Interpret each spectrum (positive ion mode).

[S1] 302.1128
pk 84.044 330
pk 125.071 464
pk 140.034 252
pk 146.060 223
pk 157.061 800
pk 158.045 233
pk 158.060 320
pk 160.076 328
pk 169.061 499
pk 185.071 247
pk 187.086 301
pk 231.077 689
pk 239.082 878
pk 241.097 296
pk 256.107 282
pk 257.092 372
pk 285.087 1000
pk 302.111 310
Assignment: The ion is C15H16N3O4+. Confidence 0.99. Retention 170 s.
Fragment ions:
  84.044 C4H6NO+
  125.071 C6H9N2O+
  140.034 C6H6NO3+
  146.060 C9H8NO+
  157.061 C6H9N2O3+
  158.045 C6H8NO4+
  158.060 C10H8NO+
  160.076 C10H10NO+
  169.061 C7H9N2O3+
  185.071 C11H9N2O+
  187.086 C11H11N2O+
  231.077 C12H11N2O3+
  239.082 C14H11N2O2+
  241.097 C14H13N2O2+
  256.107 C14H14N3O2+
  257.092 C14H13N2O3+
  285.087 C15H13N2O4+
  302.111 precursor

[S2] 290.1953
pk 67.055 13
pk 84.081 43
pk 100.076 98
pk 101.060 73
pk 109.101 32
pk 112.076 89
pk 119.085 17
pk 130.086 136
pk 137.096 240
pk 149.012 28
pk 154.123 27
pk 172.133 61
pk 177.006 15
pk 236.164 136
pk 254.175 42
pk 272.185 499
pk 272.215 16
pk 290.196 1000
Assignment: Likely formula C14H27NO5 ([M+H]+, ion C14H28NO5+). Confidence 0.99. Retention 171 s.
Fragment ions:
  84.081 C5H10N+
  100.076 C5H10NO+
  101.060 C5H9O2+
  109.101 C8H13+
  112.076 C6H10NO+
  130.086 C6H12NO2+
  137.096 C9H13O+
  154.123 C9H16NO+
  172.133 C9H18NO2+
  236.164 C14H22NO2+
  254.175 C14H24NO3+
  272.185 C14H26NO4+
  290.196 precursor

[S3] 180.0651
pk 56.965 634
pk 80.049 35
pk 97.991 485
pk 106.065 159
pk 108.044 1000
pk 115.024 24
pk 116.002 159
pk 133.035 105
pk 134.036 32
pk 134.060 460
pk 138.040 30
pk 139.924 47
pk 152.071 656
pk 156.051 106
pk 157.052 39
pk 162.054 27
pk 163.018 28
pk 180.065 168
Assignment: The ion is C9H10NO3+. Confidence 0.93. Retention 173 s.
Fragment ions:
  106.065 C7H8N+
  108.044 C6H6NO+
  134.060 C8H8NO+
  152.071 C8H10NO2+
  180.065 precursor

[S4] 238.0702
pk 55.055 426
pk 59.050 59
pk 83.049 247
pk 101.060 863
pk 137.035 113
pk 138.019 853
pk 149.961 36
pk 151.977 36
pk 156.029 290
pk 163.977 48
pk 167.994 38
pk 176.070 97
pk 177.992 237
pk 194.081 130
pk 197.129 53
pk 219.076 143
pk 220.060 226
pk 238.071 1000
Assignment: Ion formula probably C11H12NO5+. Confidence 0.81. Retention 177 s.
Fragment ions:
  55.055 C4H7+
  59.050 C3H7O+
  83.049 C5H7O+
  101.060 C5H9O2+
  138.019 C6H4NO3+
  156.029 C6H6NO4+
  176.070 C10H10NO2+
  194.081 C10H12NO3+
  220.060 C11H10NO4+
  238.071 precursor

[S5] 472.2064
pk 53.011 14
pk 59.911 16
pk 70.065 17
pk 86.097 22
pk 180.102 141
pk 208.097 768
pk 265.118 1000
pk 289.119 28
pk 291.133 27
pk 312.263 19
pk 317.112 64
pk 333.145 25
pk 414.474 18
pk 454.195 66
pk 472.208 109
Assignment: The ion is C24H30N3O7+. Confidence 0.94. Retention 180 s.
Fragment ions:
  180.102 C10H14NO2+
  208.097 C11H14NO3+
  265.118 C13H17N2O4+
  317.112 C16H17N2O5+
  472.208 precursor

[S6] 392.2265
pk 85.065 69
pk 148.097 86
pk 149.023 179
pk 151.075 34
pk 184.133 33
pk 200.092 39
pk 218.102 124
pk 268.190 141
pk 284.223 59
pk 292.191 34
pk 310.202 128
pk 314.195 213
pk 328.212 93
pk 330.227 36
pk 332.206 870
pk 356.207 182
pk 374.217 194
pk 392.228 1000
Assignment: Likely formula C18H33NO8 ([M+H]+, ion C18H34NO8+). Confidence 0.94. Retention 180 s.
Fragment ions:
  85.065 C5H9O+
  148.097 C6H14NO3+
  149.023 C8H5O3+
  200.092 C9H14NO4+
  218.102 C9H16NO5+
  268.190 C15H26NO3+
  284.223 C16H30NO3+
  310.202 C17H28NO4+
  314.195 C16H28NO5+
  328.212 C17H30NO5+
  330.227 C17H32NO5+
  332.206 C16H30NO6+
  356.207 C18H30NO6+
  374.217 C18H32NO7+
  392.228 precursor

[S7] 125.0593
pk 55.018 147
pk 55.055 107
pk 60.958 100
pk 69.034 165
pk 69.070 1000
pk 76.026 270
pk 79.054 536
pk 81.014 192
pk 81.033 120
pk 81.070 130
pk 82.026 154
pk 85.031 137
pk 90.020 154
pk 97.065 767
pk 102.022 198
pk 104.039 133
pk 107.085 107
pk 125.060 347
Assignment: The ion is C7H9O2+. Confidence 1.00. Retention 182 s.
Fragment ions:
  55.018 C3H3O+
  55.055 C4H7+
  69.034 C4H5O+
  69.070 C5H9+
  79.054 C6H7+
  81.033 C5H5O+
  81.070 C6H9+
  97.065 C6H9O+
  125.060 precursor

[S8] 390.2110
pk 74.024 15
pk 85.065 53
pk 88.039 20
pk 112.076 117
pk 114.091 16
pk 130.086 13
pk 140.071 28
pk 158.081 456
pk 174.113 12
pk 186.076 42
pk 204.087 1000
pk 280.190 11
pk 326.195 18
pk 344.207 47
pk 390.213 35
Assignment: The ion is C18H32NO8+. Class: Carboxylic acids and derivatives. Confidence 0.99. Retention 184 s.
Fragment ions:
  85.065 C5H9O+
  112.076 C6H10NO+
  158.081 C7H12NO3+
  186.076 C8H12NO4+
  204.087 C8H14NO5+
  344.207 C17H30NO6+
  390.213 precursor

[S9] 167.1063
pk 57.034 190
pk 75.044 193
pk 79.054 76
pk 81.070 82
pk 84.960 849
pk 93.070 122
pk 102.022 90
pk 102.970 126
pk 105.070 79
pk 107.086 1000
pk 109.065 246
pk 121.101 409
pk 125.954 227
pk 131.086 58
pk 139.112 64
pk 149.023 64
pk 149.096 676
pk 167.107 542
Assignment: The ion is C10H15O2+. Confidence 1.00. Retention 185 s.
Fragment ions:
  57.034 C3H5O+
  75.044 C3H7O2+
  79.054 C6H7+
  81.070 C6H9+
  93.070 C7H9+
  105.070 C8H9+
  107.086 C8H11+
  109.065 C7H9O+
  121.101 C9H13+
  131.086 C10H11+
  139.112 C9H15O+
  149.096 C10H13O+
  167.107 precursor

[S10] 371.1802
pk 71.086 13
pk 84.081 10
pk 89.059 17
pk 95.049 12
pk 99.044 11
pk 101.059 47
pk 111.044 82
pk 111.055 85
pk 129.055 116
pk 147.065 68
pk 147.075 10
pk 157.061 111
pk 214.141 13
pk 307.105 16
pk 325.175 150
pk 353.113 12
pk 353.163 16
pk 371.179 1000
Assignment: Ion formula probably C17H27N2O7+. Confidence 0.66. Retention 185 s.
Fragment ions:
  71.086 C5H11+
  84.081 C5H10N+
  89.059 C4H9O2+
  95.049 C6H7O+
  99.044 C5H7O2+
  101.059 C5H9O2+
  111.044 C6H7O2+
  111.055 C5H7N2O+
  129.055 C6H9O3+
  147.065 C6H11O4+
  157.061 C6H9N2O3+
  307.105 C15H17NO6+•
  325.175 C16H25N2O5+
  371.179 precursor

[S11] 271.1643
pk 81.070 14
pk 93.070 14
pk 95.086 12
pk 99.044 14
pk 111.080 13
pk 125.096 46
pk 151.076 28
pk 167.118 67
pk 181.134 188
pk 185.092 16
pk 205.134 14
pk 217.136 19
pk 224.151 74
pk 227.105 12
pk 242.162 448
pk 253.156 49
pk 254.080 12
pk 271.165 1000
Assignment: Ion formula probably C13H23N2O4+. Confidence 0.58. Retention 186 s.
Structure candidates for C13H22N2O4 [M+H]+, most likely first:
  15% CC12CN3CC(C)(CN(C1)C3C(O)C(O)CO)C2=O (in silico)
  85% other
Fragment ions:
  125.096 C8H13O+
  151.076 C9H11O2+
  167.118 C9H15N2O+
  181.134 C10H17N2O+
  224.151 C12H20N2O2+•
  271.165 precursor

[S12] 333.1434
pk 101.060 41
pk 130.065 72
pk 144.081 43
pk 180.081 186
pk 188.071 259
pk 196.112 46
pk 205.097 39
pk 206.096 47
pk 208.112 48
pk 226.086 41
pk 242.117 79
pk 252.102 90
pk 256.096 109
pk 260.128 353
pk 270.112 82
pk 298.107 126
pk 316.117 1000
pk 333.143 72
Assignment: Likely formula C17H20N2O5 ([M+H]+, ion C17H21N2O5+). Confidence 0.97. Retention 187 s.
Fragment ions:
  101.060 C5H9O2+
  130.065 C9H8N+
  144.081 C10H10N+
  180.081 C13H10N+
  188.071 C11H10NO2+
  196.112 C14H14N+
  206.096 C15H12N+
  208.112 C15H14N+
  226.086 C14H12NO2+
  242.117 C15H16NO2+
  252.102 C16H14NO2+
  256.096 C15H14NO3+
  260.128 C15H18NO3+
  270.112 C16H16NO3+
  298.107 C17H16NO4+
  316.117 C17H18NO5+
  333.143 precursor

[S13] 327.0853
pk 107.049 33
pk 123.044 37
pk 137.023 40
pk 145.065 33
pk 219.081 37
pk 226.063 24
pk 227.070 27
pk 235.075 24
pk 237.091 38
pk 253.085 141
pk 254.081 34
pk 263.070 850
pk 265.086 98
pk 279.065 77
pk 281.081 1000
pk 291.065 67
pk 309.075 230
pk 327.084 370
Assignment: Likely formula C18H14O6 ([M+H]+, ion C18H15O6+). Confidence 0.75. Retention 190 s.
Fragment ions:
  253.085 C16H13O3+
  263.070 C17H11O3+
  265.086 C17H13O3+
  279.065 C17H11O4+
  281.081 C17H13O4+
  291.065 C18H11O4+
  309.075 C18H13O5+
  327.084 precursor

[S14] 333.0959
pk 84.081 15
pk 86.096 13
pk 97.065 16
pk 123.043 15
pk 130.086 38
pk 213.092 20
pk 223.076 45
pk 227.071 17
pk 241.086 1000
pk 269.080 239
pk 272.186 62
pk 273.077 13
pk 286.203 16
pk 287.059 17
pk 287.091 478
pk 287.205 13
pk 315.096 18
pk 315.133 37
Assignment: Likely formula C17H16O7 ([M+H]+, ion C17H17O7+). Confidence 0.94. Retention 191 s.
Fragment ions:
  223.076 C15H11O2+
  241.086 C15H13O3+
  269.080 C16H13O4+
  287.091 C16H15O5+

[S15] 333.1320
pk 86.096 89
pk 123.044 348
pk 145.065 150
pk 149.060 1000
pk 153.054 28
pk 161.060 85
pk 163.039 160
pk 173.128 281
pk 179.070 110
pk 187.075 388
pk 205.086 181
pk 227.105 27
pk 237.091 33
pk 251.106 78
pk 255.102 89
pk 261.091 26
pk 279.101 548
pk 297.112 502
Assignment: The ion is C18H21O6+. Confidence 1.00. Retention 193 s.
Fragment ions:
  123.044 C7H7O2+
  145.065 C10H9O+
  149.060 C9H9O2+
  161.060 C10H9O2+
  163.039 C9H7O3+
  179.070 C10H11O3+
  187.075 C12H11O2+
  205.086 C12H13O3+
  251.106 C17H15O2+
  255.102 C16H15O3+
  279.101 C18H15O3+
  297.112 C18H17O4+

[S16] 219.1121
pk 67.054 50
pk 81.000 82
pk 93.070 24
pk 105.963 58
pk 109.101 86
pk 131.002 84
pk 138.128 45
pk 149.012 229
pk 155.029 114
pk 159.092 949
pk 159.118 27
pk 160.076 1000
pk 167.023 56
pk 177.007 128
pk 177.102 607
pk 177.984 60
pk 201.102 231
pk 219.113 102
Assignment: Likely formula C12H14N2O2 ([M+H]+, ion C12H15N2O2+). Class: Indoles and derivatives. Confidence 0.96. Retention 197 s.
Structure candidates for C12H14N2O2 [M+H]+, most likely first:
  11% N-Acetylserotonin, CC(=O)NCCc1c[nH]c2ccc(O)cc12
  3% 3a-acetoxyl-1,2,3,3a,8,8a-hexahydropyrrolo-[2,3-b]indol, CC(=O)OC12CCNC1Nc1ccccc12
  86% other
Fragment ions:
  67.054 C5H7+
  109.101 C8H13+
  159.092 C10H11N2+
  160.076 C10H10NO+
  177.102 C10H13N2O+
  201.102 C12H13N2O+
  219.113 precursor

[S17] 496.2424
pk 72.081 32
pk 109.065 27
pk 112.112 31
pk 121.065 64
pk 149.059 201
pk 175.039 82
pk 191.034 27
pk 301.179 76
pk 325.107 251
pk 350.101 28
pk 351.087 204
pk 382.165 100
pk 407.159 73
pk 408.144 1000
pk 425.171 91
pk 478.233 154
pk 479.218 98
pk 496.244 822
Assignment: Likely formula C27H33N3O6 ([M+H]+, ion C27H34N3O6+). Confidence 0.95. Retention 201 s.
Structure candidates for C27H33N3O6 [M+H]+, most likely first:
  7% COc1ccc2cc1Oc1cc(cc(OC)c1O)C=CC(=O)NCCCCNCCCNC(=O)C=C2
  5% COc1cc2ccc1Oc1cc(cc(OC)c1O)C=CC(=O)NCCCCNCCCNC(=O)C=C2 (in silico)
  4% COc1c2ccc(c1OC)Oc1cc(ccc1O)C=CC(=O)NCCCNCCCCNC(=O)C=C2
  84% other
Fragment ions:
  121.065 C8H9O+
  149.059 C9H9O2+
  175.039 C10H7O3+
  325.107 C19H17O5+
  351.087 C20H15O6+
  382.165 C22H24NO5+
  407.159 C23H23N2O5+
  408.144 C23H22NO6+
  425.171 C23H25N2O6+
  478.233 C27H32N3O5+
  479.218 C27H31N2O6+
  496.244 precursor

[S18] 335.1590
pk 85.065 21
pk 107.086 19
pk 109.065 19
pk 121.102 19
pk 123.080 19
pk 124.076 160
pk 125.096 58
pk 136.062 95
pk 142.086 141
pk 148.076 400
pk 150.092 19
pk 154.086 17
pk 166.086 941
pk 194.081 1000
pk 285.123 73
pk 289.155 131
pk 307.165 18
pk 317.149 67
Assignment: The ion is C17H23N2O5+. Confidence 0.97. Retention 201 s.
Fragment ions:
  124.076 C7H10NO+
  125.096 C8H13O+
  142.086 C7H12NO2+
  148.076 C9H10NO+
  166.086 C9H12NO2+
  194.081 C10H12NO3+
  285.123 C16H17N2O3+
  289.155 C16H21N2O3+
  317.149 C17H21N2O4+

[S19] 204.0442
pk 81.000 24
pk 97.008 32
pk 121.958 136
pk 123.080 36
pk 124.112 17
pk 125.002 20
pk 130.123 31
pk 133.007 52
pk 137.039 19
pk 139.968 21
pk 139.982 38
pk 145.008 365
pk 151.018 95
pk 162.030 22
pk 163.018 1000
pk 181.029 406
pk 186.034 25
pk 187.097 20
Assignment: The ion is C14H6NO+. Possibly formed in the source. Confidence 0.98. Retention 202 s.

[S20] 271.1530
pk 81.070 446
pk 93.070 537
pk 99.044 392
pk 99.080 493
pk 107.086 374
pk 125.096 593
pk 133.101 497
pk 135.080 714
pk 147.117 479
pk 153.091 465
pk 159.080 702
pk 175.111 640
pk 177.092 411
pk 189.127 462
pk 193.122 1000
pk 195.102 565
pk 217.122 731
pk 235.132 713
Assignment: The ion is C14H23O5+. Confidence 0.97. Retention 204 s.
Fragment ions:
  81.070 C6H9+
  93.070 C7H9+
  99.044 C5H7O2+
  99.080 C6H11O+
  107.086 C8H11+
  125.096 C8H13O+
  133.101 C10H13+
  135.080 C9H11O+
  147.117 C11H15+
  153.091 C9H13O2+
  159.080 C11H11O+
  175.111 C12H15O+
  177.092 C11H13O2+
  189.127 C13H17O+
  193.122 C12H17O2+
  195.102 C11H15O3+
  217.122 C14H17O2+
  235.132 C14H19O3+

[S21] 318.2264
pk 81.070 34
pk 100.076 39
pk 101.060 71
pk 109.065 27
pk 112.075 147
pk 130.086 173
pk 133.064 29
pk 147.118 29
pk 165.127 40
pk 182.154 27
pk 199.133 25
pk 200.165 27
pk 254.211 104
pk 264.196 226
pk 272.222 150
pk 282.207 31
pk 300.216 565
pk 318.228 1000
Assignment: Likely formula C16H31NO5 ([M+H]+, ion C16H32NO5+). Confidence 0.98. Retention 206 s.
Fragment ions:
  81.070 C6H9+
  100.076 C5H10NO+
  101.060 C5H9O2+
  109.065 C7H9O+
  112.075 C6H10NO+
  130.086 C6H12NO2+
  133.064 C9H9O+
  165.127 C11H17O+
  182.154 C11H20NO+
  199.133 C11H19O3+
  200.165 C11H22NO2+
  254.211 C15H28NO2+
  264.196 C16H26NO2+
  272.222 C15H30NO3+
  282.207 C16H28NO3+
  300.216 C16H30NO4+
  318.228 precursor

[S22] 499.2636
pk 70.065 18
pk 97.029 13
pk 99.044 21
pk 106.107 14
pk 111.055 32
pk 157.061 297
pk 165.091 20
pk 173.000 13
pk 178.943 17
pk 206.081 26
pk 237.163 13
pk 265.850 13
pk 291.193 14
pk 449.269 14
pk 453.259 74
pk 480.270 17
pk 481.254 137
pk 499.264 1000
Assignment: Formula only (level 4): C24H38N2O9, [M+H]+. Retention 207 s.
Fragment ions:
  70.065 C4H8N+
  97.029 C5H5O2+
  99.044 C5H7O2+
  111.055 C5H7N2O+
  157.061 C6H9N2O3+
  165.091 C10H13O2+
  206.081 C11H12NO3+
  237.163 C18H21+
  453.259 C23H37N2O7+
  481.254 C24H37N2O8+
  499.264 precursor

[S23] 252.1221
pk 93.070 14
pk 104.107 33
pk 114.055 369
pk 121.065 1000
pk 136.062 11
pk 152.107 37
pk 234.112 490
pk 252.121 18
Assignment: Likely formula C13H17NO4 ([M+H]+, ion C13H18NO4+). Confidence 0.93. Retention 208 s.
Structure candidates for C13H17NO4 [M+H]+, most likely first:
  20% 5-[2-(4-hydroxyphenyl)ethylamino]-5-oxopentanoic acid, O=C(O)CCCC(=O)NCCc1ccc(O)cc1 (in silico)
  80% other
Fragment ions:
  114.055 C5H8NO2+
  121.065 C8H9O+
  234.112 C13H16NO3+
  252.121 precursor

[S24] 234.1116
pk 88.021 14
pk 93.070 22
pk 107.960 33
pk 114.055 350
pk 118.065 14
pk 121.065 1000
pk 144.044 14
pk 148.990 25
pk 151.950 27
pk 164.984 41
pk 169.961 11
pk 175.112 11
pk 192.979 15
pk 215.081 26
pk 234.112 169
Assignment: The ion is C13H16NO3+. Confidence 0.99. Retention 208 s.
Fragment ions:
  114.055 C5H8NO2+
  121.065 C8H9O+
  234.112 precursor

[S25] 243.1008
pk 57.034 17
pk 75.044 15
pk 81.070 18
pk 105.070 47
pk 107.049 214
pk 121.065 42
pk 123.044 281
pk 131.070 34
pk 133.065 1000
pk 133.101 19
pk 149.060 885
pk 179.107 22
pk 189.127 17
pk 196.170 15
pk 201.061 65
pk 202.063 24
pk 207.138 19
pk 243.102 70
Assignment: Tentative: Equol (C15H14O3, [M+H]+), Oc1ccc(C2COc3cc(O)ccc3C2)cc1, or a close isomer. (Phenylpropanoids and polyketides / Isoflavonoids). Retention 209 s.
Fragment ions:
  105.070 C8H9+
  107.049 C7H7O+
  121.065 C8H9O+
  123.044 C7H7O2+
  133.065 C9H9O+
  149.060 C9H9O2+
  243.102 precursor

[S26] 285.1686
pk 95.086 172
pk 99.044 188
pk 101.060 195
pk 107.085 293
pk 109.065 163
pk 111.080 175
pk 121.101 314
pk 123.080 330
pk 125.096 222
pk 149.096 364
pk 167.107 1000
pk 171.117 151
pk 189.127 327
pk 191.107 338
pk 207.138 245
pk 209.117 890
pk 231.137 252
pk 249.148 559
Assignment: The ion is C15H25O5+. Confidence 1.00. Retention 210 s.
Fragment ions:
  95.086 C7H11+
  99.044 C5H7O2+
  101.060 C5H9O2+
  107.085 C8H11+
  109.065 C7H9O+
  111.080 C7H11O+
  121.101 C9H13+
  123.080 C8H11O+
  125.096 C8H13O+
  149.096 C10H13O+
  167.107 C10H15O2+
  171.117 C13H15+
  189.127 C13H17O+
  191.107 C12H15O2+
  207.138 C13H19O2+
  209.117 C12H17O3+
  231.137 C15H19O2+
  249.148 C15H21O3+

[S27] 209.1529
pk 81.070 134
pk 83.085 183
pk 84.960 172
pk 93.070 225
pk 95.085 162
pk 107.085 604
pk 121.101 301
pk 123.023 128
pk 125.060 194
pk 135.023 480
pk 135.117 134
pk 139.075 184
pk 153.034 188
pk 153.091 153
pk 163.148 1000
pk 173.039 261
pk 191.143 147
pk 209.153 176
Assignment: The ion is C13H21O2+. Confidence 1.00. Retention 213 s.
Fragment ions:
  81.070 C6H9+
  83.085 C6H11+
  93.070 C7H9+
  95.085 C7H11+
  107.085 C8H11+
  121.101 C9H13+
  125.060 C7H9O2+
  135.117 C10H15+
  139.075 C8H11O2+
  153.091 C9H13O2+
  163.148 C12H19+
  191.143 C13H19O+
  209.153 precursor

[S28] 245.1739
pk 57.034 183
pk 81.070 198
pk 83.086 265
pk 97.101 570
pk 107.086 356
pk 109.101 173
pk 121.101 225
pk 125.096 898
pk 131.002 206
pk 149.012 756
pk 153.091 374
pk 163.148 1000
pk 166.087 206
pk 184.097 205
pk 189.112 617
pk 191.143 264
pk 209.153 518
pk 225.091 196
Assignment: Likely formula C13H24O4 ([M+H]+, ion C13H25O4+). Confidence 1.00. Retention 221 s.
Structure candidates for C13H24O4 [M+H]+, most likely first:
  15% Brassylic acid, O=C(O)CCCCCCCCCCCC(=O)O
  85% other
Fragment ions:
  57.034 C3H5O+
  81.070 C6H9+
  83.086 C6H11+
  97.101 C7H13+
  107.086 C8H11+
  109.101 C8H13+
  121.101 C9H13+
  125.096 C8H13O+
  163.148 C12H19+
  189.112 C9H17O4+
  191.143 C13H19O+
  209.153 C13H21O2+

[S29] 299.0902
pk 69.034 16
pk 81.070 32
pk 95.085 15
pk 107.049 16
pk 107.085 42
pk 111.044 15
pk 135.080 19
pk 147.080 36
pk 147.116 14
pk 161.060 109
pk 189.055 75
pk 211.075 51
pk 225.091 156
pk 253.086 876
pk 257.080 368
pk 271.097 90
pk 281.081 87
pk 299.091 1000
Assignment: Level 3: related to the [M+H-H2O]+ ion of 3,4-dihydroxyphenylglycol, OCC(O)c1ccc(O)c(O)c1, with +C9H6O2 (+146.0368 Da). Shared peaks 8, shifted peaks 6. Ion formula C17H15O5+. Treat the relationship as a lead only. Retention 221 s.
Fragment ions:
  81.070 C6H9+
  107.049 C7H7O+
  111.044 C6H7O2+
  135.080 C9H11O+
  225.091 C15H13O2+
  253.086 C16H13O3+
  257.080 C15H13O4+
  271.097 C16H15O4+
  281.081 C17H13O4+
  299.091 precursor

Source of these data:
Organism or sample type: Equus quagga boehmi
Instrument: Q Exactive
Study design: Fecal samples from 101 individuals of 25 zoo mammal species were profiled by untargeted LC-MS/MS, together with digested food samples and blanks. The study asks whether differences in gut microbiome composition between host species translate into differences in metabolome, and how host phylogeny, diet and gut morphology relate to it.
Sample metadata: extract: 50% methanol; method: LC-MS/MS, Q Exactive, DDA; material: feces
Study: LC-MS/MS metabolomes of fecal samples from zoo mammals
